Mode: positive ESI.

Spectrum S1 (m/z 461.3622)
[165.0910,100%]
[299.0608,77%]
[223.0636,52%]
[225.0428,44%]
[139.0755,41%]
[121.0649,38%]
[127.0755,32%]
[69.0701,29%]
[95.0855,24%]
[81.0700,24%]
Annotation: Likely formula C29H48O4 ([M+H]+, ion C29H49O4+). Likely class: Prenol lipids. (p = 0.91). RT 335 s.
Ranked candidates for C29H48O4 [M+H]+: 13'-carboxy-alpha-tocopherol, Cc1c(C)c2c(c(C)c1O)CCC(C)(CCCC(C)CCCC(C)CCCC(C)C(=O)O)O2 0.20; Cc1c(C)c2c(c(C)c1O)CC1(OO1)C(C)(CCCC(C)CCCC(C)CCCC(C)C)O2 0.04; none of these 0.76
Fragment ions: 69.0701 C5H9+; 81.0700 C6H9+; 95.0855 C7H11+; 121.0649 C8H9O+; 127.0755 C7H11O2+; 139.0755 C8H11O2+; 165.0910 C10H13O2+

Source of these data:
Sample origin: Mus musculus
Mass spectrometer: Q-Exactive
Preparation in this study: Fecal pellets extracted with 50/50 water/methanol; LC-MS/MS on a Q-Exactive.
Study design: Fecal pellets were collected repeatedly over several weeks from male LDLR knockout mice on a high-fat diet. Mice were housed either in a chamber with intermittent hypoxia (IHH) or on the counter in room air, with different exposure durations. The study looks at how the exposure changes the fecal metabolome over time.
Setting: In chamber
Cage: 2
Dose: 8 weeks
Genotype: LDLR knockout
Treatment: intermittent hypoxia (IHH)
Material: feces
Time: collection 17
Extract: 50/50 water/methanol
Medium: high-fat diet
Latitude and longitude as deposited: 32.84 N, 117.26 W
Data set: Mouse Fecal Metabolites
Tags: Mouse, Fecal, Feces
